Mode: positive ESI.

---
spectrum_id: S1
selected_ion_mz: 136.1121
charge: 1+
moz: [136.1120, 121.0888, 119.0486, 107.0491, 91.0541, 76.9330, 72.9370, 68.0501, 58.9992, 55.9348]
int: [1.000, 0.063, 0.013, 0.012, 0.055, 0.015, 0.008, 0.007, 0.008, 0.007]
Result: Composition C9H14N+; not identified further. (p = 1.00). It comes off at 1.0 min.
Peak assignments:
- 136.1120 C9H14N+ (precursor)
- 121.0888 C8H11N+•
- 91.0541 C7H7+ (loss of C2H7N)
- 68.0501 C4H6N+ (loss of C5H8)

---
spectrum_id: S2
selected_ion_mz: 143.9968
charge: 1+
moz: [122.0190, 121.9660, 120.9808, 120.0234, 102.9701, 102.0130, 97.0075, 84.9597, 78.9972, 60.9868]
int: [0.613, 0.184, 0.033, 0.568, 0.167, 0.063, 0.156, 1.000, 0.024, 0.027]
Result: No confident match or formula. It comes off at 2.4 min.

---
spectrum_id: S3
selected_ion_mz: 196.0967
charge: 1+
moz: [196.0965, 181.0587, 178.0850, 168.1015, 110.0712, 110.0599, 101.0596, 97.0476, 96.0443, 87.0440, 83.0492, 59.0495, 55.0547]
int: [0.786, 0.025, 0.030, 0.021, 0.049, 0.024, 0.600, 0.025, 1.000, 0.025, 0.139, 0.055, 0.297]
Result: Composition C10H14NO3+; not identified further. (p = 0.99). It comes off at 0.5 min.
Peak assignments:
- 196.0965 C10H14NO3+ (precursor)
- 101.0596 C5H9O2+ (loss of C5H5NO)
- 96.0443 C5H6NO+ (loss of C5H8O2)
- 83.0492 C5H7O+ (loss of C5H7NO2)
- 59.0495 C3H7O+ (loss of C7H7NO2)
- 55.0547 C4H7+ (loss of C6H7NO3)
Chance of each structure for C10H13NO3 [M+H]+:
- 5-(4-oxo-1-pyridinyl)pentanoic acid, O=C(O)CCCCn1ccc(=O)cc1 (14%)
- O=C([O-])CCCC[n+]1cccc(O)c1 (in silico) (3%)
- not listed (83%)

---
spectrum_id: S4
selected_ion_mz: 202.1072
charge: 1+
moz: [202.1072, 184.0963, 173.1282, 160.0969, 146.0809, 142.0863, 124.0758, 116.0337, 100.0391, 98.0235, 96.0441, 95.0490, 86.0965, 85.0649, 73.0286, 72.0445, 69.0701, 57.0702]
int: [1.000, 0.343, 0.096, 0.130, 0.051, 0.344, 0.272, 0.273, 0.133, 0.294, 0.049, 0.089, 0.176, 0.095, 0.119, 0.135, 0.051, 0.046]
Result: Composition C9H16NO4+; not identified further. Likely class: Organooxygen compounds. (p = 1.00). It comes off at 0.6 min.
Peak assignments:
- 202.1072 C9H16NO4+ (precursor)
- 184.0963 C9H14NO3+ (loss of H2O)
- 160.0969 C7H14NO3+ (loss of C2H2O)
- 146.0809 C6H12NO3+ (loss of C3H4O)
- 142.0863 C7H12NO2+ (loss of C2H4O2)
- 124.0758 C7H10NO+ (loss of C2H6O3)
- 116.0337 C4H6NO3+ (loss of C5H10O)
- 100.0391 C4H6NO2+ (loss of C5H10O2)
- 98.0235 C4H4NO2+ (loss of C5H12O2)
- 96.0441 C5H6NO+ (loss of C4H10O3)
- 95.0490 C6H7O+ (loss of C3H9NO3)
- 86.0965 C5H12N+ (loss of C4H4O4)
- 85.0649 C5H9O+ (loss of C4H7NO3)
- 73.0286 C3H5O2+ (loss of C6H11NO2)
- 72.0445 C3H6NO+ (loss of C6H10O3)
- 69.0701 C5H9+ (loss of C4H7NO4)
- 57.0702 C4H9+ (loss of C5H7NO4)

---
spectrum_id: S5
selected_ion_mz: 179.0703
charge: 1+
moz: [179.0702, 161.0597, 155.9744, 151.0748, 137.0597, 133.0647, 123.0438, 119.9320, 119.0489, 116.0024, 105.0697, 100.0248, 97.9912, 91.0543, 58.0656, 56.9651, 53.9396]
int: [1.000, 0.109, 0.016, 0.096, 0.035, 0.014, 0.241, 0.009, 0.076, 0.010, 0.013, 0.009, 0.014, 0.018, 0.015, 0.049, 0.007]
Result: Ion C10H11O3+, likely [M+H]+ of C10H10O3; structure open. (p = 0.93). It comes off at 2.2 min.
Peak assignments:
- 179.0702 C10H11O3+ (precursor)
- 161.0597 C10H9O2+ (loss of H2O)
- 151.0748 C9H11O2+ (loss of CO)
- 137.0597 C8H9O2+ (loss of C2H2O)
- 133.0647 C9H9O+ (loss of CH2O2)
- 123.0438 C7H7O2+ (loss of C3H4O)
- 119.0489 C8H7O+ (loss of C2H4O2)
- 105.0697 C8H9+ (loss of C2H2O3)
- 91.0543 C7H7+ (loss of C3H4O3)
Chance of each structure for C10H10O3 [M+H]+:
- 5,6-dihydroxy-2-methyl-2,3-dihydroinden-1-one, CC1Cc2cc(O)c(O)cc2C1=O (18%)
- 3-(3,4-dihydroxyphenyl)-2-methylprop-2-enal, CC(C=O)=Cc1ccc(O)c(O)c1 (4%)
- 6,7-dihydroxy-3,4-dihydro-2H-naphthalen-1-one, O=C1CCCc2cc(O)c(O)cc21 (3%)
- not listed (75%)

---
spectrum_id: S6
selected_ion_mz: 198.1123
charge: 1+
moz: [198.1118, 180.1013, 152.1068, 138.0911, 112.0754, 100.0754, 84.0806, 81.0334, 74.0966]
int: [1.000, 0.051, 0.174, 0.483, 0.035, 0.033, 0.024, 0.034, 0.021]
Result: Composition C10H16NO3+; not identified further. (p = 1.00). It comes off at 0.6 min.
Peak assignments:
- 198.1118 C10H16NO3+ (precursor)
- 180.1013 C10H14NO2+ (loss of H2O)
- 152.1068 C9H14NO+ (loss of CH2O2)
- 138.0911 C8H12NO+ (loss of C2H4O2)
- 112.0754 C6H10NO+ (loss of C4H6O2)
- 100.0754 C5H10NO+ (loss of C5H6O2)
- 84.0806 C5H10N+ (loss of C5H6O3)
- 81.0334 C5H5O+ (loss of C5H11NO2)
- 74.0966 C4H12N+ (loss of C6H4O3)

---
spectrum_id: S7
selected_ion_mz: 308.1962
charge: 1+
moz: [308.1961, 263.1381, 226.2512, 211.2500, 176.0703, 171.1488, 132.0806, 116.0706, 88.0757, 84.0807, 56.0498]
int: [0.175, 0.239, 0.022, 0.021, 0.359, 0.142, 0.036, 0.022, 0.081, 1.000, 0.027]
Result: Composition C16H26N3O3+; not identified further. (p = 0.98). It comes off at 2.1 min.
Peak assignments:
- 308.1961 C16H26N3O3+ (precursor)
- 263.1381 C14H19N2O3+ (loss of C2H7N)
- 176.0703 C10H10NO2+ (loss of C6H16N2O)
- 171.1488 C9H19N2O+ (loss of C7H7NO2)
- 88.0757 C4H10NO+
- 84.0807 C5H10N+

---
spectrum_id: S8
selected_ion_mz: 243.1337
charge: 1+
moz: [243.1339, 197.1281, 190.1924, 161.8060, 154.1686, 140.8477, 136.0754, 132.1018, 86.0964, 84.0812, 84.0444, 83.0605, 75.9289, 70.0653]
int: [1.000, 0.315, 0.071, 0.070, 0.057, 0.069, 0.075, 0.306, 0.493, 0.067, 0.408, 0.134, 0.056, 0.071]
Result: Composition C11H19N2O4+; not identified further. (p = 1.00). It comes off at 0.7 min.
Peak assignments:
- 243.1339 C11H19N2O4+ (precursor)
- 197.1281 C10H17N2O2+ (loss of CH2O2)
- 136.0754 C8H10NO+ (loss of C3H9NO3)
- 132.1018 C6H14NO2+ (loss of C5H5NO2)
- 86.0964 C5H12N+ (loss of C6H7NO4)
- 84.0812 C5H10N+ (loss of C6H9NO4)
- 84.0444 C4H6NO+ (loss of C7H13NO3)
- 83.0605 C4H7N2+ (loss of C7H12O4)
- 70.0653 C4H8N+ (loss of C7H11NO4)

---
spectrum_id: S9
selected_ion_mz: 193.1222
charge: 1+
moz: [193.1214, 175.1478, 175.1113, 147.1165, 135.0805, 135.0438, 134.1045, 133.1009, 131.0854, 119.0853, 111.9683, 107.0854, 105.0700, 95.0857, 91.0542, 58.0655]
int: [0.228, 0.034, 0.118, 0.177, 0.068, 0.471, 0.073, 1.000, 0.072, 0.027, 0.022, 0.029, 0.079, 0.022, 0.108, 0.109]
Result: Composition C12H17O2+; not identified further. (p = 1.00). It comes off at 2.6 min.
Peak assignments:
- 193.1214 C12H17O2+ (precursor)
- 175.1113 C12H15O+ (loss of H2O)
- 147.1165 C11H15+ (loss of CH2O2)
- 135.0805 C9H11O+ (loss of C3H6O)
- 135.0438 C8H7O2+ (loss of C4H10)
- 133.1009 C10H13+ (loss of C2H4O2)
- 131.0854 C10H11+ (loss of C2H6O2)
- 105.0700 C8H9+ (loss of C4H8O2)
- 91.0542 C7H7+ (loss of C5H10O2)
Chance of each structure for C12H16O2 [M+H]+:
- CC(=O)OC1CC2CC1C1CC=CC21 (22%)
- C=C(C)C1C=CC2(C)OC(=O)CC2C1 (6%)
- not listed (72%)

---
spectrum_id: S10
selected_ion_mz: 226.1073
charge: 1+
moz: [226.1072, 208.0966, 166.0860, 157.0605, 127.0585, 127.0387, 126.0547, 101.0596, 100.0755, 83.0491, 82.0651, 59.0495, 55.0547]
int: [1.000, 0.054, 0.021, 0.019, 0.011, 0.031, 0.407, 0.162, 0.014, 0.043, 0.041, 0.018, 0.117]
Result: Ion C11H16NO4+, likely [M+H]+ of C11H15NO4; structure open. (p = 0.95). It comes off at 0.7 min.
Peak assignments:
- 226.1072 C11H16NO4+ (precursor)
- 208.0966 C11H14NO3+ (loss of H2O)
- 166.0860 C9H12NO2+ (loss of C2H4O2)
- 127.0387 C6H7O3+ (loss of C5H9NO)
- 126.0547 C6H8NO2+ (loss of C5H8O2)
- 101.0596 C5H9O2+ (loss of C6H7NO2)
- 83.0491 C5H7O+ (loss of C6H9NO3)
- 82.0651 C5H8N+ (loss of C6H8O4)
- 59.0495 C3H7O+ (loss of C8H9NO3)
- 55.0547 C4H7+ (loss of C7H9NO4)
Chance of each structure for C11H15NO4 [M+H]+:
- 5-(3-hydroxy-2-methyl-4-oxo-1-pyridinyl)pentanoic acid, Cc1c(O)c(=O)ccn1CCCCC(=O)O (17%)
- Cc1cc(O)cc(=O)n1CCCCC(=O)O (in silico) (6%)
- not listed (77%)

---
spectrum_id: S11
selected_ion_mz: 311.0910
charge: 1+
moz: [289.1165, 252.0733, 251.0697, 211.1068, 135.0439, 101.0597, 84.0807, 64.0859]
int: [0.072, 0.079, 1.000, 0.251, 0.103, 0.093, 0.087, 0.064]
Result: Ion C18H15O5+, likely [M+H]+ of C18H14O5; structure open. (p = 0.93). It comes off at 1.0 min.
Peak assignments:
- 251.0697 C16H11O3+ (loss of C2H4O2)
- 135.0439 C8H7O2+ (loss of C10H8O3)

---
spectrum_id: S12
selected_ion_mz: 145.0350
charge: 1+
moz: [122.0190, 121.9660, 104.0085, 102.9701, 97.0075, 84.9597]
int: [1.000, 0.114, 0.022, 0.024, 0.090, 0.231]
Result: Unknown. It comes off at 1.7 min.

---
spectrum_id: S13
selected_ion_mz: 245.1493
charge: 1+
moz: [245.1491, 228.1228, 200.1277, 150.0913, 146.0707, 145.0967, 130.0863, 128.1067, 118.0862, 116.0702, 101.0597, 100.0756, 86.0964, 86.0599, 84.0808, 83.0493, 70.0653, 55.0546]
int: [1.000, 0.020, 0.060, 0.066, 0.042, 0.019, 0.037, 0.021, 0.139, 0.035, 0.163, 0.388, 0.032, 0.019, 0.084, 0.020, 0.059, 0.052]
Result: Composition C11H21N2O4+; not identified further. Likely class: Carboxylic acids and derivatives. (p = 1.00). It comes off at 0.5 min.
Peak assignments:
- 245.1491 C11H21N2O4+ (precursor)
- 228.1228 C11H18NO4+ (loss of NH3)
- 200.1277 C10H18NO3+ (loss of CH3NO)
- 150.0913 C9H12NO+ (loss of C2H9NO3)
- 145.0967 C6H13N2O2+ (loss of C5H8O2)
- 130.0863 C6H12NO2+ (loss of C5H9NO2)
- 128.1067 C7H14NO+ (loss of C4H7NO3)
- 118.0862 C5H12NO2+ (loss of C6H9NO2)
- 116.0702 C5H10NO2+ (loss of C6H11NO2)
- 101.0597 C5H9O2+ (loss of C6H12N2O2)
- 100.0756 C5H10NO+ (loss of C6H11NO3)
- 86.0964 C5H12N+ (loss of C6H9NO4)
- 86.0599 C4H8NO+ (loss of C7H13NO3)
- 84.0808 C5H10N+ (loss of C6H11NO4)
- 83.0493 C5H7O+ (loss of C6H14N2O3)
- 70.0653 C4H8N+ (loss of C7H13NO4)
- 55.0546 C4H7+ (loss of C7H14N2O4)

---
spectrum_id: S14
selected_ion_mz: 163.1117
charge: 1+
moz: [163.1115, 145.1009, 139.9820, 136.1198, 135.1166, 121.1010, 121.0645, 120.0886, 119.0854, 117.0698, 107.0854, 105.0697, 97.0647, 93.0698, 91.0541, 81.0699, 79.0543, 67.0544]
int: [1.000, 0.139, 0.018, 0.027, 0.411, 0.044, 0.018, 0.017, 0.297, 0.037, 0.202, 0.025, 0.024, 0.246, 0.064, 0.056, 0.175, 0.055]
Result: Composition C11H15O+; not identified further. (p = 1.00). It comes off at 2.7 min.
Peak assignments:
- 163.1115 C11H15O+ (precursor)
- 145.1009 C11H13+ (loss of H2O)
- 135.1166 C10H15+ (loss of CO)
- 121.1010 C9H13+ (loss of C2H2O)
- 121.0645 C8H9O+ (loss of C3H6)
- 119.0854 C9H11+ (loss of C2H4O)
- 117.0698 C9H9+ (loss of C2H6O)
- 107.0854 C8H11+ (loss of C3H4O)
- 105.0697 C8H9+ (loss of C3H6O)
- 97.0647 C6H9O+ (loss of C5H6)
- 93.0698 C7H9+ (loss of C4H6O)
- 91.0541 C7H7+ (loss of C4H8O)
- 81.0699 C6H9+ (loss of C5H6O)
- 79.0543 C6H7+ (loss of C5H8O)
- 67.0544 C5H7+ (loss of C6H8O)

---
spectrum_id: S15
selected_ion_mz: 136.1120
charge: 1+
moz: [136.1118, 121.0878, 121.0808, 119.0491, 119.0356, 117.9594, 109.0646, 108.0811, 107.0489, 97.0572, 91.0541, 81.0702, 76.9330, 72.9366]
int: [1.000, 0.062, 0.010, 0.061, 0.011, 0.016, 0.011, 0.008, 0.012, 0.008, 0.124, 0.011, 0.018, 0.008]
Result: Composition C9H14N+; not identified further. (p = 1.00). It comes off at 0.6 min.
Peak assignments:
- 136.1118 C9H14N+ (precursor)
- 121.0878 C8H11N+•
- 108.0811 C7H10N+ (loss of C2H4)
- 91.0541 C7H7+ (loss of C2H7N)
- 81.0702 C6H9+ (loss of C3H5N)

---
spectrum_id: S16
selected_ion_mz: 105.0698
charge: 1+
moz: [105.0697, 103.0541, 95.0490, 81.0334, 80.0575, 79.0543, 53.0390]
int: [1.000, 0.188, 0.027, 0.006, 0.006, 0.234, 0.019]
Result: Composition C8H9+; not identified further. (p = 1.00). It comes off at 0.6 min.
Peak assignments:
- 105.0697 C8H9+ (precursor)
- 79.0543 C6H7+ (loss of C2H2)
- 53.0390 C4H5+ (loss of C4H4)

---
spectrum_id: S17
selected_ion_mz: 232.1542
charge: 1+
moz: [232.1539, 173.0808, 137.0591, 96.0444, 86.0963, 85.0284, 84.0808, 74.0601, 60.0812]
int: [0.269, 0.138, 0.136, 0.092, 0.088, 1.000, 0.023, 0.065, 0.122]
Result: CAR 4:0, C11H21NO4, [M+H]+; acylcarnitine by its class-specific fragments. It comes off at 0.6 min.
Peak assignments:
- 232.1539 C11H22NO4+ (precursor)
- 173.0808 C8H13O4+ (loss of C3H9N)
- 137.0591 C8H9O2+ (loss of C3H13NO2)
- 96.0444 C5H6NO+ (loss of C6H16O3)
- 86.0963 C5H12N+ (loss of C6H10O4)
- 85.0284 C4H5O2+ (loss of C7H17NO2)
- 74.0601 C3H8NO+ (loss of C8H14O3)
- 60.0812 C3H10N+ (loss of C8H12O4)

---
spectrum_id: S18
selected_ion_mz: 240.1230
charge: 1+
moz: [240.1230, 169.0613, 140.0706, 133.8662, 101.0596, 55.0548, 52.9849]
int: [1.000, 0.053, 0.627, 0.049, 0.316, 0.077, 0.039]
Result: Composition C12H18NO4+; not identified further. (p = 0.99). It comes off at 1.0 min.
Peak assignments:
- 240.1230 C12H18NO4+ (precursor)
- 140.0706 C7H10NO2+ (loss of C5H8O2)
- 101.0596 C5H9O2+ (loss of C7H9NO2)
- 55.0548 C4H7+ (loss of C8H11NO4)
Chance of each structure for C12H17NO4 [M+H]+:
- CCc1c(O)c(=O)ccn1CCCCC(=O)O (in silico) (17%)
- not listed (83%)

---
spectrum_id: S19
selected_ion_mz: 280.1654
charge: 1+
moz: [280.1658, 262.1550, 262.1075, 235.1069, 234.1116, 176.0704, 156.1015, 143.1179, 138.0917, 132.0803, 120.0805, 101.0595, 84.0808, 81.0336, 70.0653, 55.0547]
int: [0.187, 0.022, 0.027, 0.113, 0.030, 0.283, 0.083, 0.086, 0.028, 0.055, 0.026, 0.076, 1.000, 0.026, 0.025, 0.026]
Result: Composition C14H22N3O3+; not identified further. (p = 0.98). It comes off at 0.5 min.
Peak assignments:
- 280.1658 C14H22N3O3+ (precursor)
- 235.1069 C12H15N2O3+ (loss of C2H7N)
- 176.0704 C10H10NO2+ (loss of C4H12N2O)
- 156.1015 C8H14NO2+ (loss of C6H8N2O)
- 143.1179 C7H15N2O+ (loss of C7H7NO2)
- 132.0803 C9H10N+ (loss of C5H12N2O3)
- 101.0595 C5H9O2+ (loss of C9H13N3O)
- 84.0808 C5H10N+ (loss of C9H12N2O3)

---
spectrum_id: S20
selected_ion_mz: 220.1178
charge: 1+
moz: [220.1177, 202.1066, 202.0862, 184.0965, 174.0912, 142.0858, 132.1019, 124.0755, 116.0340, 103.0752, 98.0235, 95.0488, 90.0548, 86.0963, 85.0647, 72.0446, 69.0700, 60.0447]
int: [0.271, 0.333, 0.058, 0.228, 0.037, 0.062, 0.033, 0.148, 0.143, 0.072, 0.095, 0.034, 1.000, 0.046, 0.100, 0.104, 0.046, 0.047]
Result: Putatively pantothenic acid (C9H17NO5, [M+H]+): CC(C)(CO)C(O)C(=O)NCCC(=O)O No standard was run, so an isomer is possible. Belongs to Organooxygen compounds. It comes off at 0.5 min.
Peak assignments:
- 220.1177 C9H18NO5+ (precursor)
- 202.1066 C9H16NO4+ (loss of H2O)
- 184.0965 C9H14NO3+ (loss of 2 H2O)
- 142.0858 C7H12NO2+ (loss of C2H6O3)
- 124.0755 C7H10NO+ (loss of C2H8O4)
- 116.0340 C4H6NO3+ (piece *C(=O)NCCC(=O)O)
- 103.0752 C5H11O2+ (piece *C(O)C(C)(C)CO)
- 98.0235 C4H4NO2+ (loss of C5H14O3)
- 95.0488 C6H7O+ (loss of C3H11NO4)
- 90.0548 C3H8NO2+ (loss of C6H10O3)
- 86.0963 C5H12N+ (loss of C4H6O5)
- 85.0647 C5H9O+ (loss of C4H9NO4)
- 72.0446 C3H6NO+ (loss of C6H12O4)
- 69.0700 C5H9+ (loss of C4H9NO5)

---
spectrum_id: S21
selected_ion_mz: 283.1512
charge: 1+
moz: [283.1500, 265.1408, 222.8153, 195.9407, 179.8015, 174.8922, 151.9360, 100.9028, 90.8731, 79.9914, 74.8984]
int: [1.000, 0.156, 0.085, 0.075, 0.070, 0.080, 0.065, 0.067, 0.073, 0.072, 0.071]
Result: Not annotated. It comes off at 2.4 min.

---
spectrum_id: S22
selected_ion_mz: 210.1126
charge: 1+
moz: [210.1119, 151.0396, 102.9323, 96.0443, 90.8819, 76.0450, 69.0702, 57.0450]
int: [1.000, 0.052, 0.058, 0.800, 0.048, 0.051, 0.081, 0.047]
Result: Composition C11H16NO3+; not identified further. (p = 0.99). It comes off at 1.2 min.
Peak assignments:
- 210.1119 C11H16NO3+ (precursor)
- 151.0396 C8H7O3+ (loss of C3H9N)
- 96.0443 C5H6NO+ (loss of C6H10O2)
- 69.0702 C5H9+ (loss of C6H7NO3)
Chance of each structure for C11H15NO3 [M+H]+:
- 6-(4-oxo-1-pyridinyl)hexanoic acid, O=C(O)CCCCCn1ccc(=O)cc1 (10%)
- 6-pyridin-3-yloxyhexanoic acid, O=C(O)CCCCCOc1cccnc1 (7%)
- not listed (83%)

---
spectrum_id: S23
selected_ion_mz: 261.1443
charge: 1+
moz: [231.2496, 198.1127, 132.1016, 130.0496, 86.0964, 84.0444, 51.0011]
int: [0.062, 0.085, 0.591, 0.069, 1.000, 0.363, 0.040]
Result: C11H20N2O5, seen as [M+H]+. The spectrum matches gamma-Glutamylleucine, CC(C)CC(NC(=O)CCC(N)C(=O)O)C(=O)O (MSI level 2). Isomers are not excluded. Class: Carboxylic acids and derivatives. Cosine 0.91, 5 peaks. It comes off at 1.1 min.
Peak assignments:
- 198.1127 C10H16NO3+ (loss of CH5NO2)
- 132.1016 C6H14NO2+ (loss of C5H7NO3)
- 130.0496 C5H8NO3+ (loss of C6H13NO2)
- 86.0964 C5H12N+ (loss of C6H9NO5)
- 84.0444 C4H6NO+ (loss of C7H15NO4)

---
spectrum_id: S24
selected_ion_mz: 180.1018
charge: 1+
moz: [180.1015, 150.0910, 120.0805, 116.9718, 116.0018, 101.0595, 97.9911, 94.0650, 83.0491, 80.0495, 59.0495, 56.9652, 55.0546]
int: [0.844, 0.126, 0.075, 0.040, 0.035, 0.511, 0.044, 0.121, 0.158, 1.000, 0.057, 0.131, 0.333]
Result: Composition C10H14NO2+; not identified further. (p = 1.00). It comes off at 2.4 min.
Peak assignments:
- 180.1015 C10H14NO2+ (precursor)
- 150.0910 C9H12NO+ (loss of CH2O)
- 120.0805 C8H10N+ (loss of C2H4O2)
- 101.0595 C5H9O2+ (loss of C5H5N)
- 94.0650 C6H8N+ (loss of C4H6O2)
- 83.0491 C5H7O+ (loss of C5H7NO)
- 80.0495 C5H6N+ (loss of C5H8O2)
- 59.0495 C3H7O+ (loss of C7H7NO)
- 55.0546 C4H7+ (loss of C6H7NO2)
Chance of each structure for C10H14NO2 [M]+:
- carboxybutylpyridinium, O=C(O)CCCC[n+]1ccccc1 (29%)
- not listed (71%)

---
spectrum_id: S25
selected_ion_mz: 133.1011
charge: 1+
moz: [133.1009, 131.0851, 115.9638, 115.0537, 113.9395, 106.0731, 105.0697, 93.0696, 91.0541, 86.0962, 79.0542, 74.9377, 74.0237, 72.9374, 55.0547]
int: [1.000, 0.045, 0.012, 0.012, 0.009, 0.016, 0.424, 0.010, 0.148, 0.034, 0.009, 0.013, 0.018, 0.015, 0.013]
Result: Composition C10H13+; not identified further. (p = 1.00). It comes off at 2.6 min.
Peak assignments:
- 133.1009 C10H13+ (precursor)
- 105.0697 C8H9+ (loss of C2H4)
- 91.0541 C7H7+ (loss of C3H6)

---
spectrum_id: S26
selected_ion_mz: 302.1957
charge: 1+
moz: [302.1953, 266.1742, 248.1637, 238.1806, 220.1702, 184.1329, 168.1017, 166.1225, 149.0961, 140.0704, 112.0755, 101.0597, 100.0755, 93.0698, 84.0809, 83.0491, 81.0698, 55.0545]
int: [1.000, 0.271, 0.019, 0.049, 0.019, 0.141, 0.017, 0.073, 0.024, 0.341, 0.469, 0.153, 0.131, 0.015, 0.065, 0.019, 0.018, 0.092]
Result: Ion C15H28NO5+, likely [M+H]+ of C15H27NO5; structure open. Likely class: Fatty Acyls. (p = 0.93). It comes off at 2.6 min.
Peak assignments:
- 302.1953 C15H28NO5+ (precursor)
- 266.1742 C15H24NO3+ (loss of 2 H2O)
- 238.1806 C14H24NO2+ (loss of CH2O2 + H2O)
- 220.1702 C14H22NO+ (loss of CH6O4)
- 184.1329 C10H18NO2+ (loss of C5H10O3)
- 166.1225 C10H16NO+ (loss of C5H12O4)
- 149.0961 C10H13O+ (loss of C5H15NO4)
- 140.0704 C7H10NO2+ (loss of C8H18O3)
- 112.0755 C6H10NO+ (loss of C9H18O4)
- 101.0597 C5H9O2+
- 100.0755 C5H10NO+
- 84.0809 C5H10N+
- 83.0491 C5H7O+
- 55.0545 C4H7+

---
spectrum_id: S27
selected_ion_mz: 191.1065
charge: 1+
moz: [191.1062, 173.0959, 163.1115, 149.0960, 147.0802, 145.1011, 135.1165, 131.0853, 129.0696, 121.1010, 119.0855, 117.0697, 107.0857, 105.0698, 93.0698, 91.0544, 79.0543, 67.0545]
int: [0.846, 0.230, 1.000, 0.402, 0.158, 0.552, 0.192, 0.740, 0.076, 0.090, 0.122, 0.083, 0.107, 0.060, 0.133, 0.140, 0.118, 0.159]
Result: Composition C12H15O2+; not identified further. (p = 1.00). It comes off at 2.7 min.
Peak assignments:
- 191.1062 C12H15O2+ (precursor)
- 173.0959 C12H13O+ (loss of H2O)
- 163.1115 C11H15O+ (loss of CO)
- 149.0960 C10H13O+ (loss of C2H2O)
- 147.0802 C10H11O+ (loss of C2H4O)
- 145.1011 C11H13+ (loss of CH2O2)
- 135.1165 C10H15+ (loss of C2O2)
- 131.0853 C10H11+ (loss of C2H4O2)
- 129.0696 C10H9+ (loss of C2H6O2)
- 121.1010 C9H13+ (loss of C3H2O2)
- 119.0855 C9H11+ (loss of C3H4O2)
- 117.0697 C9H9+ (loss of C3H6O2)
- 107.0857 C8H11+ (loss of C4H4O2)
- 105.0698 C8H9+ (loss of C4H6O2)
- 93.0698 C7H9+ (loss of C5H6O2)
- 91.0544 C7H7+ (loss of C5H8O2)
- 79.0543 C6H7+ (loss of C6H8O2)
- 67.0545 C5H7+ (loss of C7H8O2)

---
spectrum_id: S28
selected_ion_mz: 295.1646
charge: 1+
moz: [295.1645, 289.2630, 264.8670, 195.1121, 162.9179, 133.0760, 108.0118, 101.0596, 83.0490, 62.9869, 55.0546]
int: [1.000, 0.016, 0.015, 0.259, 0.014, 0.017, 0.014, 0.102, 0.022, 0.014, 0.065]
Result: Composition C15H23N2O4+; not identified further. (p = 1.00). It comes off at 2.1 min.
Peak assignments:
- 295.1645 C15H23N2O4+ (precursor)
- 195.1121 C10H15N2O2+ (loss of C5H8O2)
- 133.0760 C8H9N2+ (loss of C7H14O4)
- 101.0596 C5H9O2+ (loss of C10H14N2O2)
- 83.0490 C5H7O+
- 55.0546 C4H7+

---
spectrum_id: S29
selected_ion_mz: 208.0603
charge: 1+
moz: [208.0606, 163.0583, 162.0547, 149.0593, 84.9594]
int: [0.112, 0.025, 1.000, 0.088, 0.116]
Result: Ion C10H10NO4+, likely [M+H]+ of C10H9NO4; structure open. (p = 0.91). It comes off at 1.8 min.
Peak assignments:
- 208.0606 C10H10NO4+ (precursor)
- 162.0547 C9H8NO2+ (loss of CH2O2)
- 149.0593 C9H9O2+ (loss of CHNO2)

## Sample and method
Organism: Rattus norvegicus
Acquired on: Q Exactive
Sample metadata: setting: site MI; material: cecum; extract: 50% MeOH; method: C18 reverse phase, positive mode, Q Exactive
Project: CMI - SEED - Cecum Metabolomics
